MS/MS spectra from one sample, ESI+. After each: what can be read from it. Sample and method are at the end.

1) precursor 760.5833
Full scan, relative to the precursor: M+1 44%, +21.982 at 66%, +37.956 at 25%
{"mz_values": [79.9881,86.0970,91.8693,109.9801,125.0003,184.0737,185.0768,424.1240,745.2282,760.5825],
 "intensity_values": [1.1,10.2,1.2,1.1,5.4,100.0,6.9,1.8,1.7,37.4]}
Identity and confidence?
Fragments are those of a phosphatidylcholine. Mass fits PC 34:1, C42H82NO8P, as [M+H]+. Observed at 808 s. Collision energy 15.
Peaks: m/z 86.0970 C5H12N+ | m/z 125.0003 C2H6O4P+ | m/z 184.0737 C5H15NO4P+ | m/z 760.5825 C42H83NO8P+ precursor

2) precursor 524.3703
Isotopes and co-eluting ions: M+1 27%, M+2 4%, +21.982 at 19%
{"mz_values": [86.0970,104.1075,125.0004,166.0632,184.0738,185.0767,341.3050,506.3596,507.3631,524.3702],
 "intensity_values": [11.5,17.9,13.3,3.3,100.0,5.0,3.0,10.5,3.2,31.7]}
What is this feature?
Level 3: LPC 18:0 | C26H54NO7P | [M+H]+. The spectrum gives chain length, not branching or attachment site. Observed at 571 s. Collision energy 15.
Peaks: m/z 86.0970 C5H12N+ | m/z 104.1075 C5H14NO+ | m/z 125.0004 C2H6O4P+ | m/z 184.0738 C5H15NO4P+ | m/z 506.3596 C26H53NO6P+ (loss of H2O) | m/z 524.3702 C26H55NO7P+ precursor

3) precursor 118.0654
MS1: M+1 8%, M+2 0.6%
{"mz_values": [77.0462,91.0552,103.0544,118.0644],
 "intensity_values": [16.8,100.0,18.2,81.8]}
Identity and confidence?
The ion is C8H8N+. Possibly formed in the source. Observed at 121 s. Collision energy 15.
Peaks: m/z 91.0552 C7H7+ (loss of HCN) | m/z 118.0644 C8H8N+ precursor

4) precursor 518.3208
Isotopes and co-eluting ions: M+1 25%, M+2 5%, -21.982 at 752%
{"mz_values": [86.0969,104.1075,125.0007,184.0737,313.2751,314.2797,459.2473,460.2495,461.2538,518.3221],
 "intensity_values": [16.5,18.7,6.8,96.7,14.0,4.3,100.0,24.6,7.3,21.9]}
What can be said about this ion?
The ion is C24H50NNaO7P+. Class: Glycerophospholipids. Observed at 536 s. Collision energy 15.
Peaks: m/z 86.0969 C5H12N+ | m/z 104.1075 C5H14NO+ | m/z 313.2751 C19H37O3+ | m/z 459.2473 C21H41NaO7P+ (loss of C3H9N) | m/z 518.3221 C24H50NNaO7P+ precursor

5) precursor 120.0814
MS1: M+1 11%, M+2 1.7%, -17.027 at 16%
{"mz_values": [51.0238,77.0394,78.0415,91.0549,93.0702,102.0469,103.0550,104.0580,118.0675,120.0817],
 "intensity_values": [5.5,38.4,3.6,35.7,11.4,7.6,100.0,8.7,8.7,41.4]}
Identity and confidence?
The ion is C8H10N+. Observed at 113 s. Collision energy 15.
Peaks: m/z 51.0238 C4H3+ (loss of C4H7N) | m/z 77.0394 C6H5+ (loss of C2H5N) | m/z 91.0549 C7H7+ (loss of CH3N) | m/z 93.0702 C7H9+ (loss of HCN) | m/z 103.0550 C8H7+ (loss of NH3) | m/z 120.0817 C8H10N+ precursor

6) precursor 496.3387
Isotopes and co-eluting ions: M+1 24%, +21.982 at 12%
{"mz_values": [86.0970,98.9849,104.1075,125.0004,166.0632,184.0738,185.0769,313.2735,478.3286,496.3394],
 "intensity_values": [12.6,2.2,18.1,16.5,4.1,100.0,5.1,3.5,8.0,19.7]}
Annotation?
Fragments are those of a lysophosphatidylcholine. Mass fits LPC 16:0, C24H50NO7P, as [M+H]+. The spectrum gives chain length, not branching or attachment site. Observed at 533 s. Collision energy 15.
Peaks: m/z 86.0970 C5H12N+ | m/z 104.1075 C5H14NO+ | m/z 125.0004 C2H6O4P+ | m/z 166.0632 C5H13NO3P+ | m/z 184.0738 C5H15NO4P+ | m/z 478.3286 C24H49NO6P+ (loss of H2O) | m/z 496.3394 C24H51NO7P+ precursor

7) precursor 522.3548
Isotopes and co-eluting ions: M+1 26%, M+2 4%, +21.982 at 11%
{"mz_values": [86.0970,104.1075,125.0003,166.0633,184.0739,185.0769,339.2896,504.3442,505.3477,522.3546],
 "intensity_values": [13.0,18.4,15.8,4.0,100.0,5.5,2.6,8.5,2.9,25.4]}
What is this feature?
[M+H]+ of LPC 18:1, C26H52NO7P (rule-based lipid annotation). Double-bond position and branching are not determined. Observed at 541 s. Collision energy 15.
Peaks: m/z 86.0970 C5H12N+ | m/z 104.1075 C5H14NO+ | m/z 125.0003 C2H6O4P+ | m/z 184.0739 C5H15NO4P+ | m/z 504.3442 C26H51NO6P+ (loss of H2O) | m/z 522.3546 C26H53NO7P+ precursor

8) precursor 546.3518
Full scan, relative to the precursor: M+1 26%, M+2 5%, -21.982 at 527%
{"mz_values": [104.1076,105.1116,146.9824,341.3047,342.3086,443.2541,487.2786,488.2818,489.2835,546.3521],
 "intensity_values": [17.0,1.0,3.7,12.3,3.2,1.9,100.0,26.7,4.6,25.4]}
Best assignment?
C26H54NO7P, seen as [M+Na]+: LPC 18:0. Belongs to lysophosphatidylcholine. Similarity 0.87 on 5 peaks. Observed at 572 s. Collision energy 15.
Peaks: m/z 104.1076 C5H14NO+ | m/z 146.9824 C2H5NaO4P+ | m/z 341.3047 C21H41O3+ | m/z 487.2786 C23H45NaO7P+ (loss of C3H9N) | m/z 546.3521 C26H54NNaO7P+ precursor

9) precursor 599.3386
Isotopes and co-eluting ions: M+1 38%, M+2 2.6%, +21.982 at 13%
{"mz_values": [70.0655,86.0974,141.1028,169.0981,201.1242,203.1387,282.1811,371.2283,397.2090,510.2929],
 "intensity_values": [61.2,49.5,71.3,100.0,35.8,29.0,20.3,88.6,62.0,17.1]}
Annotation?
C27H47N6O9+; most likely C27H46N6O9 as [M+H]+. No structure assigned. Class: Polypeptides. Observed at 181 s. Collision energy 15.
Peaks: m/z 70.0655 C4H8N+ | m/z 86.0974 C5H12N+ | m/z 141.1028 C7H13N2O+ | m/z 169.0981 C8H13N2O2+ | m/z 201.1242 C9H17N2O3+ | m/z 203.1387 C9H19N2O3+ | m/z 282.1811 C14H24N3O3+ | m/z 397.2090 C18H29N4O6+ | m/z 510.2929 C24H40N5O7+ (loss of C3H7NO2)

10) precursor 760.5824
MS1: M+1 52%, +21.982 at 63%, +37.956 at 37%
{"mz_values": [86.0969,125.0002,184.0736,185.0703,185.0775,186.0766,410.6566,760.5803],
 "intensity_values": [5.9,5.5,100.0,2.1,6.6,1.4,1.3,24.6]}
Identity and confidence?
Fragments are those of a phosphatidylcholine. Mass fits PC 34:1, C42H82NO8P, as [M+H]+. Only the total of carbons and double bonds is known. Observed at 775 s. Collision energy 15.
Peaks: m/z 86.0969 C5H12N+ | m/z 125.0002 C2H6O4P+ | m/z 184.0736 C5H15NO4P+ | m/z 760.5803 C42H83NO8P+ precursor

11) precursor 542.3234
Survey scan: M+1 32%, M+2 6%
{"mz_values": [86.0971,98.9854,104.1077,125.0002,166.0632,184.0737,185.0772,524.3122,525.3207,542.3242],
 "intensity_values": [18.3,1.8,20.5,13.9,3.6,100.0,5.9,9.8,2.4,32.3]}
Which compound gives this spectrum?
LPC 20:5, C28H48NO7P, [M+H]+; lysophosphatidylcholine by its class-specific fragments. Observed at 497 s. Collision energy 15.
Peaks: m/z 86.0971 C5H12N+ | m/z 104.1077 C5H14NO+ | m/z 125.0002 C2H6O4P+ | m/z 184.0737 C5H15NO4P+ | m/z 524.3122 C28H47NO6P+ (loss of H2O) | m/z 542.3242 C28H49NO7P+ precursor

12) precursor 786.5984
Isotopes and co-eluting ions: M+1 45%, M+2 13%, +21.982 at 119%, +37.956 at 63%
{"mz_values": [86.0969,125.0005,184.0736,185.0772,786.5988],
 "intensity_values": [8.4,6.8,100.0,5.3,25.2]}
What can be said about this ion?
The ion is C44H85NO8P+. Class: Glycerophospholipids. Observed at 805 s. Collision energy 15.
Peaks: m/z 86.0969 C5H12N+ | m/z 125.0005 C2H6O4P+ | m/z 184.0736 C5H15NO4P+ | m/z 786.5988 C44H85NO8P+ precursor

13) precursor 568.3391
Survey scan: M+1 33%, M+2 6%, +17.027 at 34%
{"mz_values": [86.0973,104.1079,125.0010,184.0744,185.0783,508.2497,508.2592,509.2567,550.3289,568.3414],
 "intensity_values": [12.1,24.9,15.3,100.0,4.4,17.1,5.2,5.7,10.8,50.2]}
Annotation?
[M+H]+ of LPC 22:6, C30H50NO7P (rule-based lipid annotation). Double-bond position and branching are not determined. Observed at 515 s. Collision energy 15.
Peaks: m/z 86.0973 C5H12N+ | m/z 104.1079 C5H14NO+ | m/z 125.0010 C2H6O4P+ | m/z 184.0744 C5H15NO4P+ | m/z 550.3289 C30H49NO6P+ (loss of H2O) | m/z 568.3414 C30H51NO7P+ precursor

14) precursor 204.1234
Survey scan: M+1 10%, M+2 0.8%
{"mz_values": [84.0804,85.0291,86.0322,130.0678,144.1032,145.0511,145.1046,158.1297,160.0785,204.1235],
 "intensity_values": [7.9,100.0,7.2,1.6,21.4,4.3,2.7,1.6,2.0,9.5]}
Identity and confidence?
The ion is C9H18NO4+. Observed at 52 s. Collision energy 15.
Peaks: m/z 84.0804 C5H10N+ (loss of C4H8O4) | m/z 85.0291 C4H5O2+ (loss of C5H13NO2) | m/z 144.1032 C7H14NO2+ (loss of C2H4O2) | m/z 204.1235 C9H18NO4+ precursor

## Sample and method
MS platform: Waters SYNAPT G2-S
